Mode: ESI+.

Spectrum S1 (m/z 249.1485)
strong (>30%): 95.0496 [C6H7O+] 109.0287 [C6H5O2+] 121.1013 149.0961 231.1378 [C15H19O2+ (loss of H2O)] 249.1480 [precursor]
medium (5-30%): 83.0497 [C5H7O+] 93.0704 [C7H9+] 105.0702 [C8H9+] 107.0858 [C8H11+] 109.0651 [C7H9O+] 119.0857 [C9H11+] 123.0806 137.0597 [C8H9O2+] 145.1012 147.0804 [C10H11O+] 147.1168 [C11H15+] 157.1011 [C12H13+ (loss of C3H8O3)] 161.0960 [C11H13O+ (loss of C4H8O2)] 171.1167 [C13H15+ (loss of C2H6O3)] 173.0961 [C12H13O+ (loss of C3H8O2)] 175.0754 [C11H11O2+ (loss of C4H10O)] 175.1116 [C12H15O+ (loss of C3H6O2)] 189.1273 [C13H17O+ (loss of C2H4O2)] 191.1066 [C12H15O2+ (loss of C3H6O)] 203.1064 [C13H15O2+ (loss of C2H6O)] 203.1429 [C14H19O+ (loss of CH2O2)] 213.1273 [C15H17O+ (loss of 2 H2O)]
Call: Ion formula C15H21O3+; adduct and structure open. Elutes at 7.2 min.

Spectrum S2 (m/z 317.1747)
strong (>30%): 135.0805 173.0962 [C12H13O+] 187.1117 [C13H15O+] 215.1428 [C15H19O+] 243.1374 [C16H19O2+ (loss of C3H6O2)] 257.1534 [C17H21O2+ (loss of C2H4O2)] 271.1690 [C18H23O2+ (loss of CH2O2)] 299.1639 [C19H23O3+ (loss of H2O)] 317.1744 [precursor]
medium (5-30%): 81.0705 [C6H9+] 83.0497 [C5H7O+] 95.0496 [C6H7O+] 119.0858 [C9H11+] 121.0650 [C8H9O+] 123.0806 127.0755 [C7H11O2+] 137.0961 [C9H13O+] 149.0962 159.0805 [C11H11O+] 161.0961 [C11H13O+] 183.1169 [C14H15+] 191.1066 [C12H15O2+] 201.1274 [C14H17O+] 205.1223 [C13H17O2+] 215.1070 [C14H15O2+] 217.1222 [C14H17O2+] 239.1431 [C17H19O+ (loss of C2H6O3)] 253.1585 [C18H21O+ (loss of CH2O2 + H2O)]
Call: Ion formula C19H25O4+; adduct and structure open. Elutes at 7.2 min.

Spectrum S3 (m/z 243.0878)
strong (>30%): 243.0875 [precursor]
medium (5-30%): 172.0868 [C10H10N3+ (loss of C2HNO2)] 200.0817 [C11H10N3O+ (loss of HNCO)] 216.0766 [C11H10N3O2+ (loss of HCN)]
weak (<5%): 145.0760 170.0710 179.1431 190.0972 198.0660 [C11H8N3O+ (loss of CH3NO)]
Call: [M+H]+, C12H10N4O2, [nH]1c(=O)[nH]c2nc3cc(C)c(C)cc3nc2c1=O, lumichrome [level 2]. Class: Organoheterocyclic compounds / Pteridines and derivatives. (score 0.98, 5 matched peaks). Elutes at 7.2 min.

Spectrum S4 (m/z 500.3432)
strong (>30%): 117.0549 [C5H9O3+] 131.0704 [C6H11O3+]
medium (5-30%): 101.0602 [C5H9O2+] 103.0758 [C5H11O2+] 175.0966 [C8H15O4+]
weak (<5%): 87.0446 117.0912 [C6H13O2+] 147.1016 [C7H15O3+] 161.1173 [C8H17O3+] 189.1122 219.1590 233.1384
Call: Ion C23H50NO10+, likely [M+NH4]+ of C23H46O10; structure open. Elutes at 7.2 min.

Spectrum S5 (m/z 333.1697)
strong (>30%): 95.0496 [C6H7O+] 113.0236 [C5H5O3+] 121.0650 [C8H9O+] 185.0809 [C9H13O4+] 205.1223 [C13H17O2+] 315.1591 [C19H23O4+ (loss of H2O)] 333.1686 [precursor]
medium (5-30%): 83.0497 [C5H7O+] 85.0290 [C4H5O2+] 107.0858 [C8H11+] 109.0651 [C7H9O+] 119.0857 [C9H11+] 123.0806 135.0805 145.1012 147.0804 [C10H11O+] 149.0961 159.1168 [C12H15+] 161.0961 [C11H13O+] 163.1117 [C11H15O+] 173.0961 [C12H13O+] 179.0703 [C10H11O3+] 187.1117 [C13H15O+] 189.0909 [C12H13O2+] 255.1376 [C17H19O2+ (loss of C2H6O3)] 273.1483 [C17H21O3+ (loss of C2H4O2)] 287.1640 [C18H23O3+ (loss of CH2O2)] 297.1484 [C19H21O3+ (loss of 2 H2O)]
Call: Ion formula C19H25O5+; adduct and structure open. Elutes at 7.2 min.

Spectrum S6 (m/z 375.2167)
strong (>30%): 83.0497 [C5H7O+] 115.0756 [C6H11O2+] 121.0650 [C8H9O+] 135.0805 159.0805 [C11H11O+] 161.0961 [C11H13O+] 163.0754 [C10H11O2+] 163.1117 [C11H15O+] 177.0910 [C11H13O2+] 191.1066 [C12H15O2+] 261.1483 [C16H21O3+] 275.1639 [C17H23O3+] 375.2166 [precursor]
medium (5-30%): 93.0704 [C7H9+] 95.0496 [C6H7O+] 99.0445 [C5H7O2+] 107.0859 [C8H11+] 109.0652 [C7H9O+] 123.0807 131.0857 [C10H11+] 149.0961 165.0910 [C10H13O2+] 173.0961 [C12H13O+] 175.1118 [C12H15O+] 201.1275 [C14H17O+] 243.1379 [C16H19O2+] 245.1535 [C16H21O2+] 276.1718 [C17H24O3+•]
Call: Ion formula C22H31O5+; adduct and structure open. Elutes at 7.3 min.

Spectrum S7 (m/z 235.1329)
strong (>30%): 175.1115 [C12H15O+ (loss of C2H4O2)] 189.1272 [C13H17O+ (loss of CH2O2)] 235.1326 [precursor]
medium (5-30%): 83.0496 [C5H7O+] 93.0703 [C7H9+] 95.0495 [C6H7O+] 105.0701 [C8H9+] 107.0858 [C8H11+] 109.0650 [C7H9O+] 119.0856 [C9H11+] 123.0805 133.0648 [C9H9O+] 133.1011 135.0804 136.0882 [C9H12O+•] 137.0960 [C9H13O+ (loss of C5H6O2)] 147.0803 [C10H11O+ (loss of C4H8O2)] 147.1167 [C11H15+ (loss of C3H4O3)] 151.0752 [C9H11O2+ (loss of C5H8O)] 161.0596 161.0960 [C11H13O+ (loss of C3H6O2)] 161.1323 [C12H17+ (loss of C2H2O3)] 171.1166 [C13H15+ (loss of CH2O2 + H2O)] 175.0753 179.0701 189.0910 [C12H13O2+ (loss of C2H6O)] 202.0986 217.1221 [C14H17O2+ (loss of H2O)]
Call: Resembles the [M+H-2H2O]+ spectrum of artemisinin (CC1CCC2C(C)C(=O)OC3OC4(C)CCC1C32OO4, m/z 247.1329); the precursor differs by -C. That gives C14H19O3+. The link is tentative. Elutes at 7.3 min.

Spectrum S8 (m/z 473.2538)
strong (>30%): 93.0704 [C7H9+] 95.0496 [C6H7O+] 107.0859 [C8H11+] 121.1014 131.0856 [C10H11+] 135.0805 149.0961 153.0910 [C9H13O2+] 173.1324 [C13H17+] 215.1429 [C15H19O+]
medium (5-30%): 83.0497 [C5H7O+] 105.0702 [C8H9+] 109.0651 [C7H9O+] 111.0807 [C7H11O+] 119.0857 [C9H11+] 121.0650 [C8H9O+] 123.0806 133.1012 137.0961 [C9H13O+] 145.1011 147.0804 [C10H11O+] 157.1011 [C12H13+] 159.0805 [C11H11O+] 161.0961 [C11H13O+] 171.1166 [C13H15+] 173.0962 [C12H13O+] 205.1227 [C13H17O2+] 301.1794 [C19H25O3+]
Call: Ion C27H37O7+, likely [M+H]+ of C27H36O7; structure open. Elutes at 7.3 min.

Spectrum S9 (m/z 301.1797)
strong (>30%): 111.0807 [C7H11O+] 121.1013 135.0804 149.0961 153.0910 [C9H13O2+] 301.1791 [precursor]
medium (5-30%): 83.0497 [C5H7O+] 93.0703 [C7H9+] 95.0496 [C6H7O+] 107.0858 [C8H11+] 109.0651 [C7H9O+] 119.0857 [C9H11+] 121.0650 [C8H9O+] 123.0806 125.0962 [C8H13O+] 127.0754 [C7H11O2+] 131.0856 [C10H11+] 147.0804 [C10H11O+] 149.0599 [C9H9O2+] 157.1011 [C12H13+] 171.1167 [C13H15+] 199.1116 [C14H15O+] 205.1222 [C13H17O2+ (loss of C6H8O)] 213.1273 [C15H17O+ (loss of C4H8O2)] 217.1222 [C14H17O2+ (loss of C5H8O)] 219.1378 [C14H19O2+ (loss of C5H6O)] 245.1170 [C15H17O3+ (loss of C4H8)] 283.1685 [C19H23O2+ (loss of H2O)]
Call: Ion formula C19H25O3+; adduct and structure open. Elutes at 7.3 min.

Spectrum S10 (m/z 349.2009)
strong (>30%): 83.0497 [C5H7O+] 95.0859 [C7H11+] 97.0652 [C6H9O+] 107.0858 [C8H11+] 123.0806 135.0804 139.0753 [C8H11O2+] 141.0909 [C8H13O2+] 163.0752 [C10H11O2+] 181.0858 [C10H13O3+] 201.1273 [C14H17O+] 287.1639 [C18H23O3+ (loss of C2H6O2)]
medium (5-30%): 81.0704 [C6H9+] 95.0496 [C6H7O+] 109.0650 [C7H9O+] 109.1014 [C8H13+] 121.0649 [C8H9O+] 121.1013 125.0962 [C8H13O+] 137.0961 [C9H13O+] 147.0803 [C10H11O+] 149.0596 [C9H9O2+] 177.0909 [C11H13O2+] 185.0809 [C9H13O4+] 189.0909 [C12H13O2+] 217.1221 [C14H17O2+] 219.1377 [C14H19O2+] 331.1898 [C20H27O4+ (loss of H2O)]
Call: Ion formula C20H29O5+; adduct and structure open. Elutes at 7.3 min.

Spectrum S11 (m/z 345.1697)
strong (>30%): 83.0497 [C5H7O+] 93.0703 [C7H9+] 95.0496 [C6H7O+] 107.0858 [C8H11+] 109.0287 [C6H5O2+] 119.0857 [C9H11+] 121.1013 125.0962 [C8H13O+] 135.0804 145.1012 147.0804 [C10H11O+] 149.0961 157.1011 [C12H13+] 159.0804 [C11H11O+] 161.0960 [C11H13O+] 167.1066 [C10H15O2+] 173.0962 [C12H13O+] 173.1324 [C13H17+] 175.0753 [C11H11O2+] 177.0908 [C11H13O2+] 201.1273 [C14H17O+] 243.1378 [C16H19O2+] 257.1170 [C16H17O3+ (loss of C4H8O2)] 261.1484 [C16H21O3+ (loss of C4H4O2)] 289.1071 [C16H17O5+ (loss of C4H8)] 327.1588 [C20H23O4+ (loss of H2O)] 327.1955 345.1684 [precursor]
Call: Ion formula C20H25O5+; adduct and structure open. Elutes at 7.3 min.

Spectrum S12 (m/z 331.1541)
strong (>30%): 83.0497 [C5H7O+] 95.0496 [C6H7O+] 105.0702 [C8H9+] 107.0858 [C8H11+] 109.0651 [C7H9O+] 113.0600 [C6H9O2+] 119.0857 [C9H11+] 135.0804 147.0804 [C10H11O+] 149.0961 155.0704 [C8H11O3+] 159.0805 [C11H11O+] 161.0960 [C11H13O+] 163.0753 [C10H11O2+] 165.0910 [C10H13O2+] 173.0961 [C12H13O+] 177.0909 [C11H13O2+] 189.1273 [C13H17O+] 201.1273 [C14H17O+] 217.1222 [C14H17O2+] 229.1221 [C15H17O2+] 257.1175 [C16H17O3+ (loss of C3H6O2)] 269.1284 271.1072 287.1645 [C18H23O3+ (loss of CO2)] 313.1436 [C19H21O4+ (loss of H2O)] 313.1799 331.1536 [precursor]
Call: Ion formula C19H23O5+; adduct and structure open. Elutes at 7.3 min.

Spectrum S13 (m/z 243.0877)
strong (>30%): 243.0874 [precursor]
medium (5-30%): 172.0868 [C10H10N3+ (loss of C2HNO2)] 200.0817 [C11H10N3O+ (loss of HNCO)] 216.0766 [C11H10N3O2+ (loss of HCN)]
weak (<5%): 145.0759 170.0710 179.1430 190.0972 198.0659 [C11H8N3O+ (loss of CH3NO)]
Call: [M+H]+, C12H10N4O2, Cc1cc2nc3[nH]c(=O)[nH]c(=O)c3nc2cc1C, lumichrome [level 2]. Compound class: Pteridines and derivatives. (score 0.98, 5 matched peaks). Elutes at 7.3 min.

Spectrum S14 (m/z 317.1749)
strong (>30%): 113.0600 [C6H9O2+] 147.0804 [C10H11O+] 173.0961 [C12H13O+] 187.1118 [C13H15O+] 257.1542 [C17H21O2+ (loss of C2H4O2)] 271.1699 [C18H23O2+ (loss of CH2O2)] 299.1648 [C19H23O3+ (loss of H2O)] 317.1753 [precursor]
medium (5-30%): 83.0497 [C5H7O+] 93.0704 [C7H9+] 95.0496 [C6H7O+] 107.0859 [C8H11+] 109.0651 [C7H9O+] 119.0857 [C9H11+] 121.0650 [C8H9O+] 123.0806 133.1012 135.0805 145.1012 149.0962 153.0910 [C9H13O2+] 159.0805 [C11H11O+] 159.1168 [C12H15+] 163.0753 [C10H11O2+] 165.0911 [C10H13O2+] 205.1227 [C13H17O2+] 215.1067 [C14H15O2+] 243.1386 [C16H19O2+ (loss of C3H6O2)]
Call: Ion formula C19H25O4+; adduct and structure open. Elutes at 7.3 min.

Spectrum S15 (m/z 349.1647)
strong (>30%): 83.0496 [C5H7O+] 95.0495 [C6H7O+] 95.0859 [C7H11+] 97.0652 [C6H9O+] 107.0858 [C8H11+] 123.0805 135.0804 139.0753 [C8H11O2+] 141.0909 [C8H13O2+] 163.0752 [C10H11O2+] 201.1272 [C14H17O+] 217.1221 [C14H17O2+] 287.1638 [C18H23O3+ (loss of CH2O3)]
medium (5-30%): 109.0650 [C7H9O+] 109.1014 [C8H13+] 111.0807 [C7H11O+] 113.0599 [C6H9O2+] 119.0856 [C9H11+] 121.0649 [C8H9O+] 147.0803 [C10H11O+] 149.0960 159.0804 [C11H11O+] 167.0702 [C9H11O3+] 177.0909 [C11H13O2+] 185.0806 [C9H13O4+] 189.1272 [C13H17O+] 219.1376 [C14H19O2+] 349.1627 [precursor]
Call: Ion C19H25O6+, likely [M+H]+ of C19H24O6; structure open. Elutes at 7.4 min.

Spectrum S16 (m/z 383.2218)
strong (>30%): 83.0497 [C5H7O+] 93.0704 [C7H9+] 95.0496 [C6H7O+] 105.0702 [C8H9+] 107.0859 [C8H11+] 109.0651 [C7H9O+] 111.0807 [C7H11O+] 119.0858 [C9H11+] 121.0650 [C8H9O+] 123.0806 133.1012 135.0805 137.0598 [C8H9O2+] 145.1012 147.0804 [C10H11O+] 149.0961 153.0910 [C9H13O2+] 157.1012 [C12H13+] 159.0804 [C11H11O+] 161.0960 [C11H13O+] 171.1167 [C13H15+] 175.1117 [C12H15O+] 187.1117 [C13H15O+] 189.1274 [C13H17O+] 199.1118 [C14H15O+] 365.2108 [C24H29O3+ (loss of H2O)] 383.2226 [precursor]
medium (5-30%): 205.1221 [C13H17O2+]
Call: Ion formula C24H31O4+; adduct and structure open. Elutes at 7.4 min.

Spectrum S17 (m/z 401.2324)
strong (>30%): 93.0703 [C7H9+] 95.0496 [C6H7O+] 107.0859 [C8H11+] 111.0807 [C7H11O+] 121.1013 131.0856 [C10H11+] 135.0805 149.0961 153.0910 [C9H13O2+]
medium (5-30%): 83.0497 [C5H7O+] 99.0445 [C5H7O2+] 105.0702 [C8H9+] 109.0651 [C7H9O+] 119.0857 [C9H11+] 121.0650 [C8H9O+] 123.1170 [C9H15+] 133.1012 137.0598 [C8H9O2+] 145.1012 147.0803 [C10H11O+] 157.1011 [C12H13+] 159.1168 [C12H15+] 161.0960 [C11H13O+] 171.1167 [C13H15+] 187.1117 [C13H15O+] 189.1274 [C13H17O+] 201.1274 [C14H17O+] 205.1222 [C13H17O2+]
Call: Ion formula C24H33O5+; adduct and structure open. Elutes at 7.4 min.

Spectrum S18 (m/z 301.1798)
strong (>30%): 93.0704 [C7H9+] 95.0496 [C6H7O+] 107.0859 [C8H11+] 111.0807 [C7H11O+] 121.0650 [C8H9O+] 121.1014 135.0805 149.0961 153.0910 [C9H13O2+] 301.1794 [precursor]
medium (5-30%): 83.0497 [C5H7O+] 91.0547 [C7H7+] 105.0702 [C8H9+] 109.0651 [C7H9O+] 119.0857 [C9H11+] 123.0806 125.0962 [C8H13O+] 131.0856 [C10H11+] 147.0804 [C10H11O+] 157.1011 [C12H13+] 171.1167 [C13H15+] 185.0961 [C13H13O+] 189.1274 [C13H17O+] 199.1117 [C14H15O+] 205.1223 [C13H17O2+ (loss of C6H8O)] 213.1273 [C15H17O+ (loss of C4H8O2)] 219.1378 [C14H19O2+ (loss of C5H6O)] 283.1686 [C19H23O2+ (loss of H2O)]
Call: Ion formula C19H25O3+; adduct and structure open. Elutes at 7.4 min.

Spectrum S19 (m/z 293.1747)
strong (>30%): 83.0497 [C5H7O+] 85.0653 [C5H9O+] 95.0496 [C6H7O+] 99.0444 [C5H7O2+] 107.0858 [C8H11+] 113.0600 [C6H9O2+] 119.0857 [C9H11+] 125.0962 [C8H13O+] 133.1012 135.0804 149.0960 157.1011 [C12H13+] 161.0960 [C11H13O+] 173.1324 [C13H17+] 175.1117 [C12H15O+] 195.1014 [C11H15O3+ (loss of C6H10O)] 201.1273 [C14H17O+ (loss of C3H8O3)] 203.1065 [C13H15O2+ (loss of C4H10O2)] 209.1168 [C12H17O3+ (loss of C5H8O)] 215.1428 [C15H19O+ (loss of C2H6O3)] 219.1377 [C14H19O2+ (loss of C3H6O2)] 235.1323 [C14H19O3+ (loss of C3H6O)] 243.1377 [C16H19O2+ (loss of CH6O2)] 251.0466 261.1483 [C16H21O3+ (loss of CH4O)] 275.1638 [C17H23O3+ (loss of H2O)] 293.1747 [precursor]
medium (5-30%): 177.0910 [C11H13O2+]
Call: Ion formula C17H25O4+; adduct and structure open. Elutes at 7.4 min.

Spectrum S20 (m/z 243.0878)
strong (>30%): 243.0875 [precursor]
medium (5-30%): 172.0868 [C10H10N3+ (loss of C2HNO2)] 200.0817 [C11H10N3O+ (loss of HNCO)] 216.0767 [C11H10N3O2+ (loss of HCN)]
weak (<5%): 145.0758 170.0711 190.0973 198.0660 [C11H8N3O+ (loss of CH3NO)]
Call: Level 2: lumichrome | C12H10N4O2 | [M+H]+ | Cc1cc2nc3[nH]c(=O)[nH]c(=O)c3nc2cc1C. Belongs to Organoheterocyclic compounds > Pteridines and derivatives. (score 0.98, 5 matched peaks). Elutes at 7.4 min.

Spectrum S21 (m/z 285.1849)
strong (>30%): 95.0496 [C6H7O+] 285.1847 [precursor]
medium (5-30%): 105.0703 [C8H9+] 107.0859 [C8H11+] 109.0651 [C7H9O+] 119.0858 [C9H11+] 121.1014 123.0807 127.0755 [C7H11O2+] 131.0856 [C10H11+] 133.1013 137.0962 [C9H13O+] 145.1012 147.1168 [C11H15+] 149.0961 159.1169 [C12H15+] 161.1324 [C12H17+] 171.1168 [C13H15+] 173.1325 [C13H17+] 175.1117 [C12H15O+] 183.1168 [C14H15+] 189.1274 [C13H17O+ (loss of C6H8O)] 190.1351 [C13H18O+•] 197.1326 [C15H17+ (loss of C4H8O2)] 201.1275 [C14H17O+ (loss of C5H8O)] 239.1796 [C18H23+ (loss of CH2O2)] 267.1749 [C19H23O+ (loss of H2O)]
weak (<5%): 147.0806 [C10H11O+]
Call: Ion formula C19H25O2+; adduct and structure open. Elutes at 7.4 min.

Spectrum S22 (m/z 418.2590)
strong (>30%): 135.0804 149.0960 153.0908 [C9H13O2+]
medium (5-30%): 93.0703 [C7H9+] 95.0495 [C6H7O+] 97.0651 [C6H9O+] 107.0858 [C8H11+] 109.0650 [C7H9O+] 111.0807 [C7H11O+] 119.0856 [C9H11+] 121.0649 [C8H9O+] 121.1013 123.0805 123.1169 [C9H15+] 131.0855 [C10H11+] 133.1011 147.0803 [C10H11O+] 151.1116 [C10H15O+] 179.1065 [C11H15O2+] 189.1272 [C13H17O+] 199.1115 [C14H15O+] 205.1221 [C13H17O2+] 219.1377 [C14H19O2+] 283.1689 [C19H23O2+] 301.1793 [C19H25O3+]
weak (<5%): 91.0546 [C7H7+] 105.0701 [C8H9+] 113.0599 [C6H9O2+]
Call: Ion formula C24H36NO5+; adduct and structure open. Elutes at 7.4 min.

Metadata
Study organism: Bacillariophyta
Mass spectrometer: Q Exactive
Study design: The design appears to include several culture groups (coded 1, 2 and C) with blanks and a pooled QC.
Preparation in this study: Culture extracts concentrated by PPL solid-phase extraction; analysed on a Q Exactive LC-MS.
This injection: extract: PPL solid-phase extraction
Title: Non-targeted metabolomics of diatom culture extracts
Tags: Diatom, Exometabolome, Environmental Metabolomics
